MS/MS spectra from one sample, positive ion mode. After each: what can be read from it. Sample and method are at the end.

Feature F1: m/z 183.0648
m/z 72.937 | int 90; m/z 81.070 | int 85 | ann C6H9+; m/z 90.947 | int 68; m/z 95.049 | int 533 | ann C6H7O+; m/z 113.963 | int 551; m/z 123.044 | int 999 | ann C7H7O2+
m/z 123.116 | int 176; m/z 125.059 | int 83 | ann C7H9O2+; m/z 131.974 | int 347; m/z 139.075 | int 100 | ann C8H11O2+; m/z 140.046 | int 200 | ann C7H8O3+•; m/z 141.054 | int 149 | ann C7H9O3+
m/z 141.958 | int 129; m/z 155.070 | int 342 | ann C8H11O3+; m/z 159.969 | int 225; m/z 165.090 | int 129; m/z 166.122 | int 249; m/z 183.065 | int 185 | ann C9H11O4+ (precursor)
Annotation: C9H11O4+; most likely C9H10O4 as [M+H]+. No structure assigned. Elutes at 167 s.
Candidates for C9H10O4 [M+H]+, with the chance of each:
- Syringaldehyde, COc1cc(C=O)cc(OC)c1O: 0.19
- not listed: 0.81

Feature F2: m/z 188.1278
m/z 60.044 | int 108 | ann C2H6NO+; m/z 69.070 | int 147 | ann C5H9+; m/z 72.044 | int 301 | ann C3H6NO+; m/z 86.096 | int 774 | ann C5H12N+; m/z 97.101 | int 35; m/z 104.107 | int 61 | ann C5H14NO+
m/z 125.096 | int 41 | ann C8H13O+; m/z 128.107 | int 999 | ann C7H14NO+; m/z 129.110 | int 48; m/z 144.044 | int 59; m/z 146.117 | int 997 | ann C7H16NO2+; m/z 147.121 | int 45
m/z 165.981 | int 33; m/z 166.029 | int 32; m/z 188.127 | int 55 | ann C9H18NO3+ (precursor)
Annotation: Composition C9H18NO3+; not identified further. Likely class: Carboxylic acids and derivatives. Possibly formed in the source. Elutes at 158 s.

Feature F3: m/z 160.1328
m/z 62.060 | int 999 | ann C2H8NO+; m/z 71.085 | int 303 | ann C5H11+; m/z 99.080 | int 239 | ann C6H11O+; m/z 105.070 | int 47; m/z 132.080 | int 65; m/z 133.065 | int 45
m/z 137.987 | int 74; m/z 138.034 | int 161; m/z 142.122 | int 73 | ann C8H16NO+; m/z 143.106 | int 193 | ann C8H15O2+; m/z 160.133 | int 60 | ann C8H18NO2+ (precursor)
Annotation: Composition C8H18NO2+; not identified further. Elutes at 154 s.

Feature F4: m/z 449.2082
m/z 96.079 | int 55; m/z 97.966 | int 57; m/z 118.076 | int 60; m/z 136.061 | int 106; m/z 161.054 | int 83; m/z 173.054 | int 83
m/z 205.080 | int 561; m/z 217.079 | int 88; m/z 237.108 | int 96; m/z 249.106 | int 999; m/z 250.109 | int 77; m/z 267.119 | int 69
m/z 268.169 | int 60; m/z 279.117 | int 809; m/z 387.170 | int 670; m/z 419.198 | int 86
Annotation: No annotation. Elutes at 161 s.

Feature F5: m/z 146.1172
m/z 60.045 | int 212 | ann C2H6NO+; m/z 69.070 | int 429 | ann C5H9+; m/z 72.044 | int 391 | ann C3H6NO+; m/z 86.096 | int 999 | ann C5H12N+; m/z 87.080 | int 158 | ann C5H11O+; m/z 91.054 | int 362
m/z 100.076 | int 120 | ann C5H10NO+; m/z 100.112 | int 261 | ann C6H14N+; m/z 104.107 | int 567 | ann C5H14NO+; m/z 118.065 | int 864; m/z 119.049 | int 216; m/z 119.085 | int 144
m/z 122.019 | int 339; m/z 123.964 | int 289; m/z 124.014 | int 436; m/z 128.049 | int 132; m/z 128.107 | int 406 | ann C7H14NO+; m/z 146.117 | int 201 | ann C7H16NO2+ (precursor)
Annotation: Composition C7H16NO2+; not identified further. Possibly formed in the source. Elutes at 159 s.

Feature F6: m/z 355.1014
m/z 153.040 | int 672; m/z 191.070 | int 999 | ann C11H11O3+; m/z 219.064 | int 306 | ann C12H11O4+; m/z 226.107 | int 416; m/z 233.081 | int 197 | ann C13H13O4+; m/z 243.065 | int 950 | ann C14H11O4+
m/z 245.044 | int 310 | ann C13H9O5+; m/z 246.051 | int 344 | ann C13H10O5+•; m/z 259.059 | int 355 | ann C14H11O5+; m/z 261.075 | int 834 | ann C14H13O5+; m/z 263.055 | int 308 | ann C13H11O6+; m/z 275.090 | int 235 | ann C15H15O5+
m/z 277.069 | int 239 | ann C14H13O6+; m/z 285.183 | int 435; m/z 287.054 | int 365 | ann C15H11O6+; m/z 293.102 | int 159 | ann C15H17O6+; m/z 305.065 | int 670 | ann C15H13O7+; m/z 319.080 | int 659 | ann C16H15O7+
Annotation: C16H19O9+; most likely C16H18O9 as [M+H]+. No structure assigned. Elutes at 177 s.

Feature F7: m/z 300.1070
m/z 69.033 | int 108 | ann C4H5O+; m/z 85.028 | int 507 | ann C4H5O2+; m/z 97.028 | int 82 | ann C5H5O2+; m/z 109.028 | int 47 | ann C6H5O2+; m/z 120.044 | int 999 | ann C7H6NO+; m/z 121.047 | int 46
m/z 127.039 | int 132 | ann C6H7O3+; m/z 132.044 | int 62 | ann C8H6NO+; m/z 134.060 | int 56 | ann C8H8NO+; m/z 138.055 | int 517 | ann C7H8NO2+; m/z 145.049 | int 85 | ann C6H9O4+; m/z 162.054 | int 113 | ann C9H8NO2+
m/z 180.065 | int 56 | ann C9H10NO3+; m/z 198.055 | int 313 | ann C12H8NO2+; m/z 216.065 | int 47 | ann C12H10NO3+; m/z 228.065 | int 61 | ann C13H10NO3+; m/z 246.075 | int 51 | ann C13H12NO4+; m/z 264.086 | int 116 | ann C13H14NO5+
Annotation: C13H18NO7+; most likely C13H17NO7 as [M+H]+. No structure assigned. Elutes at 151 s.
Candidates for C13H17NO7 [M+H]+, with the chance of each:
- O=C(O)c1ccccc1NC1OC(CO)C(O)C(O)C1O: 0.36
- anthraniloyl-O-glucose, Nc1ccccc1C(=O)OC1OC(CO)C(O)C(O)C1O: 0.05
- not listed: 0.59

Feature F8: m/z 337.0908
m/z 153.040 | int 175; m/z 187.075 | int 163 | ann C12H11O2+; m/z 191.070 | int 759 | ann C11H11O3+; m/z 213.054 | int 418 | ann C13H9O3+; m/z 215.070 | int 244 | ann C13H11O3+; m/z 231.065 | int 192 | ann C13H11O4+
m/z 233.080 | int 198 | ann C13H13O4+; m/z 243.065 | int 999 | ann C14H11O4+; m/z 245.044 | int 373 | ann C13H9O5+; m/z 246.051 | int 544 | ann C13H10O5+•; m/z 247.096 | int 263 | ann C14H15O4+; m/z 259.059 | int 538 | ann C14H11O5+
m/z 261.075 | int 217 | ann C14H13O5+; m/z 275.091 | int 216 | ann C15H15O5+; m/z 277.070 | int 301 | ann C14H13O6+; m/z 287.054 | int 273 | ann C15H11O6+; m/z 305.065 | int 324 | ann C15H13O7+; m/z 319.081 | int 450 | ann C16H15O7+
Annotation: Composition C16H17O8+; not identified further. Elutes at 178 s.

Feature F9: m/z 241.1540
m/z 86.060 | int 62 | ann C4H8NO+; m/z 99.044 | int 39 | ann C5H7O2+; m/z 138.127 | int 21 | ann C9H16N+; m/z 151.072 | int 40; m/z 153.090 | int 16 | ann C9H13O2+; m/z 165.089 | int 26
m/z 183.099 | int 14; m/z 184.084 | int 40 | ann C8H12N2O3+•; m/z 196.133 | int 232 | ann C11H18NO2+; m/z 197.164 | int 37 | ann C11H21N2O+; m/z 198.112 | int 125 | ann C10H16NO3+; m/z 199.096 | int 23
m/z 199.115 | int 30; m/z 213.159 | int 109 | ann C11H21N2O2+; m/z 223.085 | int 19; m/z 223.131 | int 33; m/z 224.127 | int 53 | ann C12H18NO3+; m/z 241.154 | int 999 | ann C12H21N2O3+ (precursor)
Annotation: Tentative composition C12H21N2O3+. Elutes at 175 s.

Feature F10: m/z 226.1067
m/z 55.054 | int 87 | ann C4H7+; m/z 80.049 | int 125 | ann C5H6N+; m/z 83.049 | int 68 | ann C5H7O+; m/z 101.059 | int 250 | ann C5H9O2+; m/z 108.044 | int 315 | ann C6H6NO+; m/z 120.080 | int 88 | ann C8H10N+
m/z 122.060 | int 103 | ann C7H8NO+; m/z 150.091 | int 209 | ann C9H12NO+; m/z 162.007 | int 67; m/z 162.091 | int 98 | ann C10H12NO+; m/z 165.088 | int 77; m/z 167.070 | int 64 | ann C9H11O3+
m/z 180.101 | int 999 | ann C10H14NO2+; m/z 181.105 | int 55; m/z 183.065 | int 205 | ann C9H11O4+; m/z 191.070 | int 65 | ann C11H11O3+; m/z 207.065 | int 87; m/z 208.096 | int 428 | ann C11H14NO3+
Annotation: C11H16NO4+; most likely C11H15NO4 as [M+H]+. No structure assigned. Elutes at 169 s.
Candidates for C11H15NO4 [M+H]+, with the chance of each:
- 5-[2-formyl-5-(hydroxymethyl)pyrrol-1-yl]pentanoic acid, O=Cc1ccc(CO)n1CCCCC(=O)O (in silico): 0.11
- not listed: 0.89

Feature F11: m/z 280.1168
m/z 67.054 | int 106 | ann C5H7+; m/z 69.070 | int 98 | ann C5H9+; m/z 81.070 | int 140 | ann C6H9+; m/z 86.096 | int 999; m/z 87.100 | int 75; m/z 95.085 | int 152 | ann C7H11+
m/z 109.101 | int 76 | ann C8H13+; m/z 120.080 | int 117; m/z 133.064 | int 72 | ann C9H9O+; m/z 149.023 | int 119 | ann C8H5O3+; m/z 161.059 | int 87 | ann C10H9O2+; m/z 166.086 | int 72 | ann C9H12NO2+
m/z 191.070 | int 130 | ann C11H11O3+; m/z 219.065 | int 89 | ann C12H11O4+; m/z 222.021 | int 70; m/z 258.091 | int 596; m/z 261.076 | int 125; m/z 262.144 | int 72
Annotation: Composition C14H18NO5+; not identified further. Elutes at 169 s.

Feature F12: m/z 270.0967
m/z 55.018 | int 58 | ann C3H3O+; m/z 57.034 | int 128 | ann C3H5O+; m/z 69.033 | int 59 | ann C4H5O+; m/z 73.028 | int 195 | ann C3H5O2+; m/z 85.028 | int 149 | ann C4H5O2+; m/z 97.028 | int 55 | ann C5H5O2+
m/z 103.039 | int 42 | ann C4H7O3+; m/z 115.039 | int 145 | ann C5H7O3+; m/z 115.086 | int 43; m/z 120.044 | int 999 | ann C7H6NO+; m/z 121.048 | int 46; m/z 133.049 | int 226 | ann C5H9O4+
m/z 138.055 | int 719 | ann C7H8NO2+; m/z 162.054 | int 58 | ann C9H8NO2+; m/z 198.054 | int 248 | ann C12H8NO2+; m/z 216.065 | int 320 | ann C12H10NO3+; m/z 234.076 | int 267 | ann C12H12NO4+; m/z 252.086 | int 38
Annotation: C12H16NO6+; most likely C12H15NO6 as [M+H]+. No structure assigned. Likely class: Benzene and substituted derivatives. Elutes at 164 s.
Candidates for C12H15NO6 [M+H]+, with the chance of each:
- O=C(O)c1ccccc1NC1OC(CO)C(O)C1O: 0.08
- 2-[(3,4,5-trihydroxyoxan-2-yl)amino]benzoic acid, O=C(O)c1ccccc1NC1OCC(O)C(O)C1O: 0.06
- not listed: 0.86

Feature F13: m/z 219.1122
m/z 62.059 | int 53; m/z 80.025 | int 52; m/z 130.065 | int 127; m/z 132.080 | int 49 | ann C9H10N+; m/z 159.091 | int 757 | ann C10H11N2+; m/z 160.075 | int 999 | ann C10H10NO+
m/z 161.078 | int 51; m/z 177.102 | int 466 | ann C10H13N2O+; m/z 191.070 | int 48; m/z 201.102 | int 247 | ann C12H13N2O+; m/z 219.114 | int 280 | ann C12H15N2O2+ (precursor)
Annotation: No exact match. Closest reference: C5:0 Serotonin, CCCCC(=O)NCCc1c[nH]c2ccc(O)cc12 ([M+H]+ 261.1598), shifted by -42.0470 (-C3H6). 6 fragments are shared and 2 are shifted. That gives C12H14N2O2 ([M+H]+). Treat the relationship as a lead only. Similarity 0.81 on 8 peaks. Elutes at 154 s.

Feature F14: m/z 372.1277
m/z 191.070 | int 636 | ann C11H11O3+; m/z 219.064 | int 428 | ann C12H11O4+; m/z 221.044 | int 167 | ann C11H9O5+; m/z 243.064 | int 795 | ann C14H11O4+; m/z 245.044 | int 262 | ann C13H9O5+; m/z 246.051 | int 352 | ann C13H10O5+•
m/z 247.096 | int 186 | ann C14H15O4+; m/z 254.211 | int 202; m/z 259.059 | int 379 | ann C14H11O5+; m/z 261.075 | int 491 | ann C14H13O5+; m/z 263.054 | int 867 | ann C13H11O6+; m/z 275.091 | int 260 | ann C15H15O5+
m/z 277.070 | int 180 | ann C14H13O6+; m/z 287.054 | int 370 | ann C15H11O6+; m/z 305.065 | int 875 | ann C15H13O7+; m/z 319.080 | int 999 | ann C16H15O7+; m/z 323.075 | int 161 | ann C15H15O8+; m/z 337.090 | int 519 | ann C16H17O8+
Annotation: Composition C16H22NO9+; not identified further. Elutes at 175 s.

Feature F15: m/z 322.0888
m/z 122.071 | int 115; m/z 123.079 | int 106; m/z 143.031 | int 999 | ann C4H8NaO4+; m/z 160.037 | int 57 | ann C7H7NNaO2+; m/z 202.047 | int 735 | ann C9H9NNaO3+; m/z 203.051 | int 49
m/z 208.036 | int 32; m/z 261.075 | int 54; m/z 263.095 | int 74; m/z 270.036 | int 46; m/z 281.108 | int 54; m/z 286.068 | int 91
m/z 304.077 | int 39; m/z 304.190 | int 56; m/z 322.089 | int 566 | ann C13H17NNaO7+ (precursor)
Annotation: C13H17NNaO7+; most likely C13H17NO7 as [M+Na]+. No structure assigned. Elutes at 152 s.
Candidates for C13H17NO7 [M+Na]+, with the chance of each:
- O=CC(Nc1ccc(C(=O)O)cc1)C(O)C(O)C(O)CO (in silico): 0.16
- N-(4-carboxyphenyl)hexopyranosylamine, O=C(O)c1ccc(NC2OC(CO)C(O)C(O)C2O)cc1: 0.06
- O=C(O)c1cccc(NC2OC(CO)C(O)C(O)C2O)c1: 0.05
- not listed: 0.73

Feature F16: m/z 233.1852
m/z 60.044 | int 35; m/z 69.070 | int 39; m/z 72.044 | int 125 | ann C3H6NO+; m/z 86.096 | int 263 | ann C5H12N+; m/z 128.107 | int 999 | ann C7H14NO+; m/z 129.110 | int 45
m/z 146.117 | int 990 | ann C7H16NO2+; m/z 147.119 | int 33; m/z 174.053 | int 35; m/z 177.091 | int 80; m/z 188.069 | int 38; m/z 188.128 | int 860 | ann C9H18NO3+
m/z 189.131 | int 60; m/z 191.068 | int 48; m/z 205.085 | int 111; m/z 215.082 | int 35; m/z 216.064 | int 42
Annotation: Composition C11H25N2O3+; not identified further. Elutes at 159 s.
Candidates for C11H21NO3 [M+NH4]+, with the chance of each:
- 7-(butanoylamino)heptanoic acid, CCCC(=O)NCCCCCCC(=O)O: 0.18
- not listed: 0.82

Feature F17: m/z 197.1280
m/z 81.070 | int 46 | ann C6H9+; m/z 109.064 | int 47 | ann C7H9O+; m/z 124.112 | int 86 | ann C8H14N+; m/z 125.023 | int 88; m/z 125.059 | int 50 | ann C7H9O2+; m/z 137.059 | int 121 | ann C8H9O2+
m/z 139.039 | int 55; m/z 139.075 | int 40 | ann C8H11O2+; m/z 140.058 | int 115 | ann C6H8N2O2+•; m/z 142.050 | int 73; m/z 152.107 | int 923 | ann C9H14NO+; m/z 153.091 | int 152 | ann C9H13O2+
m/z 153.110 | int 47; m/z 153.138 | int 75 | ann C9H17N2+; m/z 169.133 | int 300 | ann C9H17N2O+; m/z 180.101 | int 97 | ann C10H14NO2+; m/z 181.085 | int 71; m/z 197.128 | int 999 | ann C10H17N2O2+ (precursor)
Annotation: Composition C10H17N2O2+; not identified further. Elutes at 168 s.

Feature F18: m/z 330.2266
m/z 76.076 | int 107 | ann C3H10NO+; m/z 81.070 | int 86 | ann C6H9+; m/z 84.081 | int 52 | ann C5H10N+; m/z 115.039 | int 56 | ann C5H7O3+; m/z 116.107 | int 999 | ann C6H14NO+; m/z 117.110 | int 33
m/z 123.116 | int 280 | ann C9H15+; m/z 142.122 | int 41 | ann C8H16NO+; m/z 330.226 | int 344 | ann C17H32NO5+ (precursor)
Annotation: C17H32NO5+; most likely C17H31NO5 as [M+H]+. No structure assigned. Likely class: Fatty Acyls. Elutes at 162 s.
Candidates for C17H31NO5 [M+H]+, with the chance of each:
- COCCN1C(C)(C)CC(OC(=O)CCCC(=O)O)CC1(C)C (in silico): 0.09
- COCCN1C(C)(C)CC(OC(=O)CCC(=O)OC)CC1(C)C (in silico): 0.06
- not listed: 0.85

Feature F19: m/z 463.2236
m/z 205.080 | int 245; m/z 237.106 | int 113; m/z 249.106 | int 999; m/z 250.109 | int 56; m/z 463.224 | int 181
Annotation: Not annotated. Elutes at 175 s.

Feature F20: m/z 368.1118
m/z 253.998 | int 72; m/z 263.068 | int 73; m/z 287.070 | int 98 | ann C19H11O3+; m/z 289.049 | int 356; m/z 290.052 | int 48; m/z 291.064 | int 187 | ann C18H11O4+
m/z 292.067 | int 32; m/z 305.081 | int 61 | ann C19H13O4+; m/z 307.059 | int 999 | ann C18H11O5+; m/z 308.062 | int 86; m/z 315.064 | int 676 | ann C20H11O4+; m/z 316.068 | int 93
m/z 332.090 | int 117 | ann C20H14NO4+; m/z 333.074 | int 377 | ann C20H13O5+; m/z 334.076 | int 64; m/z 368.112 | int 129 | ann C20H18NO6+ (precursor)
Annotation: C20H18NO6+; most likely C20H17NO6 as [M+H]+. No structure assigned. Likely class: Naphthacenes. Elutes at 158 s.
Candidates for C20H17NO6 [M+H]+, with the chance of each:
- CC(O)C1(N)CC(=O)c2c(O)c3c(c(O)c2C1)C(=O)c1ccccc1C3=O (in silico): 0.09
- CC(=O)C1Cc2c(O)c3c(c(O)c2C(N)(O)C1)C(=O)c1ccccc1C3=O: 0.05
- NCC(=O)C1Cc2c(O)c3c(c(O)c2C(O)C1)C(=O)c1ccccc1C3=O: 0.05
- not listed: 0.81

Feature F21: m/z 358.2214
m/z 81.070 | int 74 | ann C6H9+; m/z 87.044 | int 295 | ann C4H7O2+; m/z 100.075 | int 46 | ann C5H10NO+; m/z 104.070 | int 33; m/z 111.044 | int 69 | ann C6H7O2+; m/z 115.039 | int 55 | ann C5H7O3+
m/z 123.116 | int 248 | ann C9H15+; m/z 144.102 | int 999 | ann C7H14NO2+; m/z 145.105 | int 42; m/z 170.117 | int 42 | ann C9H16NO2+; m/z 358.222 | int 345 | ann C18H32NO6+ (precursor)
Annotation: Composition C18H32NO6+; not identified further. Elutes at 170 s.

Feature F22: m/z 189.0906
m/z 83.085 | int 67; m/z 91.054 | int 81 | ann C7H7+; m/z 97.101 | int 139; m/z 120.081 | int 89; m/z 125.096 | int 176; m/z 128.062 | int 138 | ann C10H8+•
m/z 143.085 | int 301 | ann C11H11+; m/z 145.065 | int 325 | ann C10H9O+; m/z 147.044 | int 170 | ann C9H7O2+; m/z 147.080 | int 366 | ann C10H11O+; m/z 149.023 | int 137; m/z 161.096 | int 550 | ann C11H13O+
m/z 163.050 | int 111; m/z 165.981 | int 109; m/z 166.029 | int 95; m/z 171.080 | int 193 | ann C12H11O+; m/z 174.067 | int 121 | ann C11H10O2+•; m/z 189.090 | int 999 | ann C12H13O2+ (precursor)
Annotation: Formula only (level 4): ion C12H13O2+; adduct uncertain. Elutes at 150 s.

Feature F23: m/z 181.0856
m/z 56.965 | int 48; m/z 79.054 | int 59 | ann C6H7+; m/z 81.070 | int 82 | ann C6H9+; m/z 93.070 | int 115 | ann C7H9+; m/z 95.049 | int 89 | ann C6H7O+; m/z 95.085 | int 49 | ann C7H11+
m/z 107.085 | int 75 | ann C8H11+; m/z 120.044 | int 48; m/z 121.064 | int 104 | ann C8H9O+; m/z 121.101 | int 76; m/z 135.080 | int 125 | ann C9H11O+; m/z 137.059 | int 60 | ann C8H9O2+
m/z 139.039 | int 66 | ann C7H7O3+; m/z 149.059 | int 48 | ann C9H9O2+; m/z 163.075 | int 338 | ann C10H11O2+; m/z 163.123 | int 47; m/z 164.069 | int 104; m/z 181.085 | int 999 | ann C10H13O3+ (precursor)
Annotation: Composition C10H13O3+; not identified further. Elutes at 178 s.

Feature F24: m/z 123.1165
m/z 53.039 | int 31; m/z 67.054 | int 341 | ann C5H7+; m/z 79.054 | int 66 | ann C6H7+; m/z 80.049 | int 38; m/z 81.070 | int 999 | ann C6H9+; m/z 82.073 | int 39
m/z 95.049 | int 768; m/z 95.085 | int 78 | ann C7H11+; m/z 96.044 | int 60; m/z 96.052 | int 35; m/z 96.080 | int 38; m/z 123.116 | int 261 | ann C9H15+ (precursor)
Annotation: Composition C9H15+; not identified further. Elutes at 160 s.

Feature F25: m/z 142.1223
m/z 55.054 | int 97 | ann C4H7+; m/z 60.044 | int 999 | ann C2H6NO+; m/z 72.081 | int 44 | ann C4H10N+; m/z 83.085 | int 313 | ann C6H11+; m/z 97.028 | int 32; m/z 97.065 | int 30
m/z 97.101 | int 35; m/z 120.023 | int 160; m/z 125.023 | int 79; m/z 142.122 | int 752 | ann C8H16NO+ (precursor)
Annotation: C8H16NO+; most likely C8H15NO as [M+H]+. No structure assigned. Elutes at 172 s.
Candidates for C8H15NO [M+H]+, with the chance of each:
- N-Cyclohexylacetamide, CC(=O)NC1CCCCC1: 0.47
- not listed: 0.53

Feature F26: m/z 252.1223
m/z 86.096 | int 41 | ann C5H12N+; m/z 145.028 | int 174; m/z 151.038 | int 81 | ann C8H7O3+; m/z 177.054 | int 999 | ann C10H9O3+; m/z 178.057 | int 53; m/z 193.049 | int 34
m/z 211.143 | int 70; m/z 215.117 | int 35; m/z 235.059 | int 197; m/z 252.122 | int 110 | ann C13H18NO4+ (precursor)
Annotation: Composition C13H18NO4+; not identified further. Likely class: Cinnamic acids and derivatives. Elutes at 172 s.

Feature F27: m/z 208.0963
m/z 55.054 | int 327 | ann C4H7+; m/z 59.049 | int 66 | ann C3H7O+; m/z 80.049 | int 184 | ann C5H6N+; m/z 83.049 | int 185 | ann C5H7O+; m/z 84.959 | int 273; m/z 101.059 | int 673 | ann C5H9O2+
m/z 108.044 | int 999 | ann C6H6NO+; m/z 114.055 | int 164 | ann C5H8NO2+; m/z 120.080 | int 433 | ann C8H10N+; m/z 122.060 | int 353 | ann C7H8NO+; m/z 143.996 | int 103; m/z 148.075 | int 361 | ann C9H10NO+
m/z 150.091 | int 230 | ann C9H12NO+; m/z 152.064 | int 119; m/z 161.070 | int 99; m/z 162.091 | int 224 | ann C10H12NO+; m/z 180.101 | int 583 | ann C10H14NO2+; m/z 208.096 | int 371 | ann C11H14NO3+ (precursor)
Annotation: Composition C11H14NO3+; not identified further. Elutes at 167 s.

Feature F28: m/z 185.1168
m/z 57.070 | int 161 | ann C4H9+; m/z 67.054 | int 259 | ann C5H7+; m/z 79.054 | int 140 | ann C6H7+; m/z 81.070 | int 999 | ann C6H9+; m/z 84.959 | int 202; m/z 85.028 | int 85 | ann C4H5O2+
m/z 93.070 | int 197 | ann C7H9+; m/z 95.085 | int 87 | ann C7H11+; m/z 102.055 | int 127; m/z 102.091 | int 164; m/z 121.101 | int 840; m/z 123.116 | int 398 | ann C9H15+
m/z 125.059 | int 181 | ann C7H9O2+; m/z 139.075 | int 91 | ann C8H11O2+; m/z 149.096 | int 182 | ann C10H13O+; m/z 166.122 | int 251; m/z 167.106 | int 525 | ann C10H15O2+; m/z 185.117 | int 747 | ann C10H17O3+ (precursor)
Annotation: Composition C10H17O3+; not identified further. Elutes at 161 s.

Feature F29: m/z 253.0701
m/z 86.096 | int 102; m/z 125.059 | int 37; m/z 145.028 | int 119 | ann C9H5O2+; m/z 149.059 | int 38; m/z 151.038 | int 430 | ann C8H7O3+; m/z 161.059 | int 116 | ann C10H9O2+
m/z 167.070 | int 62 | ann C9H11O3+; m/z 177.054 | int 585 | ann C10H9O3+; m/z 178.057 | int 106; m/z 193.049 | int 169 | ann C10H9O4+; m/z 211.143 | int 145; m/z 212.146 | int 32
m/z 235.059 | int 999 | ann C12H11O5+; m/z 236.063 | int 80
Annotation: Formula only (level 4): C12H12O6, [M+H]+. Elutes at 171 s.

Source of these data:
Species: Alternaria
Mass spectrometer: Q Exactive
Preparation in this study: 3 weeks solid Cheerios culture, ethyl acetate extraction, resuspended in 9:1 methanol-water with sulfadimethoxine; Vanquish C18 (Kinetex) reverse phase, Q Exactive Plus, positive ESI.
Extract: ethyl acetate
Method: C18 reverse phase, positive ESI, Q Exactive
Time: 3 weeks
Material: fungal culture extract
Data set: Chemical and Genetic Fungal Diversity
